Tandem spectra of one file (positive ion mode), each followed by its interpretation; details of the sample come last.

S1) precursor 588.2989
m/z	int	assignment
129.1023	65	C6H13N2O+
174.0887	69
185.0552	68
187.1075	758	C8H15N2O3+
188.1112	87
198.0868	76	C8H12N3O3+
202.0821	653
215.1389	96	C10H19N2O3+
216.1026	66
257.1267	82	C15H17N2O2+
259.1071	122	C14H15N2O3+
267.1061	69
268.0922	196
275.1356	90
285.1194	1000
286.1006	174
286.1227	218
295.1383	83
303.1283	802
304.1337	110
313.1570	90
325.1440	68	C9H21N6O7+
356.1930	65
384.1857	401
385.1898	149
402.1973	192	C16H28N5O7+
403.1924	103
585.3440	86
Result: C24H42N7O10+; most likely C24H41N7O10 as [M+H]+. No structure assigned. Class: Carboxylic acids and derivatives. RT 2.6 min.

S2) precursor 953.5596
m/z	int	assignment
164.0084	65	C2H8NNaO4P+
325.2730	313
326.2803	89	C21H37NNa+
466.2936	49
488.2743	1000
489.2759	306
490.2783	89
Result: Lipid LPE 17:1 (C22H44NO7P, [2M+Na]+); chains and positions are not fixed. This ion alone may not settle the call. RT 6.5 min.

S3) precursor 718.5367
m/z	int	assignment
87.0419	136
95.0863	168	C7H11+
102.0893	143
109.1044	119
112.1243	136
121.1024	121
137.1326	153	C10H17+
151.1453	123
163.1496	143
181.0091	145
206.1169	177	C12H16NO2+
217.0140	125
238.2255	119
265.2487	264
333.9769	140
339.2806	125
342.3149	119	C24H40N+
371.9607	121
423.7536	179
452.3246	119
456.8384	119
522.6630	138
526.6791	134
575.5041	262	C37H67O4+
576.5040	323
577.5174	1000	C37H69O4+
578.5209	462
579.5361	385	C37H71O4+
Result: Lipid: PE 34:1 (C39H76NO8P, [M+H]+). Sum composition; the individual chains are not resolved. RT 13.3 min.

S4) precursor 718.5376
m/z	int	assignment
95.0845	154	C7H11+
109.1007	90	C8H13+
135.1124	82
161.1119	87
180.1248	99
239.2396	84
239.2623	85
245.1341	79
260.1642	81	C16H22NO2+
265.2556	171
266.2685	91
274.2126	94
282.2782	143	C18H36NO+
311.2605	101
321.2827	105
357.1808	96
365.1748	98
381.2946	174
407.3100	84
434.2649	78	C21H41NO6P+
463.3024	99
575.5008	232	C37H67O4+
577.5178	1000	C37H69O4+
578.5212	188
579.5330	160	C37H71O4+
580.5291	142	C36H70NO4+
583.8552	81
605.5385	85
Result: [M+H]+ of PE 34:1, C39H76NO8P (rule-based lipid annotation). RT 9.2 min.

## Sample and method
Source given for the study: Homo sapiens
Mass spectrometer: maXis
Preparation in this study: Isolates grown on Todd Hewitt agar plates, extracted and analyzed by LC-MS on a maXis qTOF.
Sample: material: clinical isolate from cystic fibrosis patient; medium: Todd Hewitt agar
Title: CF Strains Todd Hewitt Agar
